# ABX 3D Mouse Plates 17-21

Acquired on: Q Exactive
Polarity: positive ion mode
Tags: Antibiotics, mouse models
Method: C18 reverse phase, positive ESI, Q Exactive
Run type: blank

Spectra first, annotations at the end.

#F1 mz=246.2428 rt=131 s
57.070:3[C4H9+] 70.065:4 71.086:1[C5H11+] 85.101:1[C6H13+] 88.076:11 102.091:4 106.086:9 202.216:1[C12H28NO+ (C2H4O lost)] 228.232:7[C14H30NO+ (H2O lost)] 229.235:1 246.243:100[C14H32NO2+ (precursor)]
#F2 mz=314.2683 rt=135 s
55.055:4[C4H7+] 57.070:9[C4H9+] 67.055:4[C5H7+] 69.045:3 69.070:8[C5H9+] 71.086:3 81.070:13[C6H9+] 83.086:10[C6H11+] 91.054:12[C7H7+] 93.070:3 95.086:19[C7H11+] 97.101:12[C7H13+] 107.086:3 109.101:4[C8H13+] 121.102:3 122.097:3 126.091:8[C7H12NO+] 140.107:33[C8H14NO+] 141.110:3 142.159:7[C9H20N+] 144.102:21[C7H14NO2+] 156.175:31[C10H22N+] 158.118:100[C8H16NO2+] 159.121:4 170.191:7[C11H24N+] 218.869:4 296.258:7[C18H34NO2+ (H2O lost)] 314.268:9[C18H36NO3+ (precursor)]
#F3 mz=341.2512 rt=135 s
55.055:23[C4H7+] 57.070:14[C4H9+] 67.055:60[C5H7+] 69.070:33[C5H9+] 71.086:13[C5H11+] 77.006:34[C2H5OS+] 79.055:25[C6H7+] 81.070:81[C6H9+] 83.086:23[C6H11+] 93.070:34[C7H9+] 95.016:100[C2H7O2S+] 95.086:84[C7H11+] 97.101:15[C7H13+] 107.086:21[C8H11+] 109.101:36[C8H13+] 121.032:6[C4H9O2S+] 121.101:32[C9H13+] 123.117:12[C9H15+] 131.052:6[C6H11OS+] 133.031:15[C5H9O2S+] 135.117:24[C10H15+] 143.052:14[C7H11OS+] 147.047:13[C6H11O2S+] 159.047:7[C7H11O2S+] 161.063:17[C7H13O2S+] 168.138:6 323.240:64[C20H35OS+ (H2O lost)] 341.251:92[C20H37O2S+ (precursor)]
#F4 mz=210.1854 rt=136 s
55.055:7[C4H7+] 57.070:4[C4H9+] 67.055:8[C5H7+] 69.070:8[C5H9+] 71.049:3[C4H7O+] 81.070:12[C6H9+] 83.086:7[C6H11+] 86.097:5[C5H12N+] 93.070:6[C7H9+] 95.086:20[C7H11+] 97.065:4[C6H9O+] 97.101:4[C7H13+] 107.086:5[C8H11+] 109.101:10[C8H13+] 112.076:3[C6H10NO+ (C7H14 lost)] 117.960:5 118.960:5 119.086:6 119.957:13 121.101:4[C9H13+ (C4H11NO lost)] 122.096:3[C8H12N+ (C5H12O lost)] 126.091:12[C7H12NO+ (C6H12 lost)] 133.101:5[C10H13+ (C3H11NO lost)] 140.107:5[C8H14NO+ (C5H10 lost)] 151.112:4[C10H15O+ (C3H9N lost)] 175.148:9[C13H19+ (H2O + NH3 lost)] 193.122:4 210.185:100[C13H24NO+ (precursor)]
#F5 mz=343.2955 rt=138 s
55.055:20[C4H7+] 57.070:51[C4H9+] 59.050:4 67.055:9[C5H7+] 69.070:7[C5H9+] 71.086:3 77.006:7 81.070:13[C6H9+] 83.086:23[C6H11+] 89.060:6 93.070:2 95.016:25 95.086:13[C7H11+] 97.101:5[C7H13+] 98.984:26 101.096:21[C6H13O+] 109.101:8[C8H13+] 123.117:3 125.000:7 143.010:26 183.174:3 187.037:3 199.073:9 240.232:100[C15H30NO+] 241.236:10 243.099:23 308.295:2 325.257:9
#F6 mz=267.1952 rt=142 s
55.055:18[C4H7+] 57.070:38[C4H9+] 67.055:26[C5H7+] 69.070:31[C5H9+] 71.049:24[C4H7O+] 71.086:23[C5H11+] 81.070:50[C6H9+] 83.049:18[C5H7O+] 83.086:35[C6H11+] 85.065:15[C5H9O+] 91.054:28[C7H7+] 93.070:16[C7H9+] 95.086:73[C7H11+] 97.101:26[C7H13+] 98.984:18 107.049:100[C7H7O+] 107.086:11[C8H11+] 109.101:47[C8H13+] 119.086:11[C9H11+] 121.101:15[C9H13+] 123.081:17[C8H11O+] 123.117:19[C9H15+] 137.096:15[C9H13O+] 151.112:10[C10H15O+] 220.906:17 226.123:11 249.185:45[C16H25O2+ (H2O lost)] 267.195:65[C16H27O3+ (precursor)]
#F7 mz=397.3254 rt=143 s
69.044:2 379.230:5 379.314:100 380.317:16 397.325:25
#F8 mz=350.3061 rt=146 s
57.070:32[C4H9+] 67.055:36[C5H7+] 69.045:37 69.070:44[C5H9+] 79.055:12[C6H7+] 81.070:70[C6H9+] 83.086:27[C6H11+] 93.070:36[C7H9+] 95.086:75[C7H11+] 97.101:13[C7H13+] 105.070:21[C8H9+] 107.086:43[C8H11+] 109.101:48[C8H13+] 119.086:28[C9H11+] 121.101:47[C9H13+] 123.080:13[C8H11O+] 123.117:24[C9H15+] 131.086:10[C10H11+] 133.101:26[C10H13+] 135.117:47[C10H15+] 137.096:10[C9H13O+] 145.102:21[C11H13+] 149.133:12[C11H17+] 161.133:11[C12H17+] 195.063:10 286.110:22 315.268:23[C22H35O+ (H2O + NH3 lost)] 333.279:100[C22H37O2+ (NH3 lost)]
#F9 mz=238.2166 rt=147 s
55.055:2[C4H7+] 57.070:8[C4H9+] 67.055:3[C5H7+] 69.070:4[C5H9+] 71.049:2[C4H7O+] 71.086:4[C5H11+] 79.054:1[C6H7+] 81.070:7[C6H9+] 83.086:3[C6H11+] 84.960:1 85.101:2[C6H13+] 89.060:4 93.070:2[C7H9+] 95.086:9[C7H11+] 97.065:2[C6H9O+] 107.086:3[C8H11+] 109.101:5[C8H13+] 121.101:4[C9H13+] 122.097:4 123.080:1[C8H11O+] 123.117:2[C9H15+] 126.091:14 133.101:2 135.117:2[C10H15+] 153.091:2 192.911:2 198.186:5[C12H24NO+ (C3H4 lost)] 238.217:100[C15H28NO+ (precursor)]
#F10 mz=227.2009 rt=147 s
55.055:14[C4H7+] 57.070:21[C4H9+] 67.055:16[C5H7+] 69.070:77[C5H9+] 71.049:8[C4H7O+] 71.086:13[C5H11+] 81.070:34[C6H9+] 83.086:45[C6H11+] 85.065:22[C5H9O+] 93.070:21[C7H9+] 95.086:100[C7H11+] 97.101:18[C7H13+] 99.080:13[C6H11O+] 107.086:35[C8H11+] 109.101:100[C8H13+] 111.117:10[C8H15+] 121.101:57[C9H13+] 123.117:38[C9H15+] 125.096:10[C8H13O+] 127.112:9[C8H15O+] 135.117:54 139.112:8[C9H15O+ (C5H12O lost)] 149.133:43[C11H17+ (C3H10O2 lost)] 151.148:67[C11H19+ (C3H8O2 lost)] 186.185:22 191.180:62[C14H23+ (2 H2O lost)] 192.183:8 227.201:40[C14H27O2+ (precursor)]
#F11 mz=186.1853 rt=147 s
62.930:2 71.086:17[C5H11+] 104.955:2 116.107:70[C6H14NO+ (C5H10 lost)] 117.111:4 117.960:4 121.966:12 122.965:3 144.983:2 145.917:2 186.185:100[C11H24NO+ (precursor)]
#F12 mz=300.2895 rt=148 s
57.070:14[C4H9+] 58.066:4 67.055:6[C5H7+] 69.070:7[C5H9+] 71.086:10[C5H11+] 74.061:3 77.006:3 81.070:13[C6H9+] 83.086:3 85.102:3 86.061:9[C4H8NO+] 95.016:7 95.085:13[C7H11+] 97.102:4 99.092:21 100.076:50[C5H10NO+] 104.071:12[C4H10NO2+] 109.102:7[C8H13+] 118.087:3 123.117:3 133.102:3 149.060:8 235.896:2 240.234:8 254.199:3 282.279:100[C18H36NO+ (H2O lost)] 283.281:15 300.291:77[C18H38NO2+ (precursor)]

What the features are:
F1 (246.2428): The ion is C14H32NO2+.
F2 (314.2683): Formula C18H35NO3 ([M+H]+), rings plus double bonds: 2. No structure assigned.
F3 (341.2512): The ion is best explained as C20H37O2S+.
F4 (210.1854): The ion is C13H24NO+. Another ion of the same compound would help confirm this.
F5 (343.2955): The ion is C19H39N2O3+.
F6 (267.1952): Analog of FA 18:3;O; mass difference -28.0313, -C2H4. Formula C16H26O3, [M+H]+. The link is tentative.
F7 (397.3254): Not annotated.
F8 (350.3061): The ion is C22H40NO2+.
F9 (238.2166): The ion is C15H28NO+.
F10 (227.2009): C14H27O2+; most likely C14H26O2 as [M+H]+. No structure assigned.
F11 (186.1853): C11H24NO+; most likely C11H23NO as [M+H]+. No structure assigned.
Possible structures for C11H23NO [M+H]+ (probability): 10% CCC(C)CNC(=O)C(C)C(C)C (in silico) | 6% N-[(2S)-2-methylbutyl]hexanamide, CCCCCC(=O)NCC(C)CC | 6% 3-methyl-N-(2-methylbutyl)pentanamide, CCC(C)CNC(=O)CC(C)CC | 4% N-pentylhexanamide, CCCCCNC(=O)CCCCC | 74% not listed
F12 (300.2895): C18H38NO2+; most likely C18H37NO2 as [M+H]+. No structure assigned.
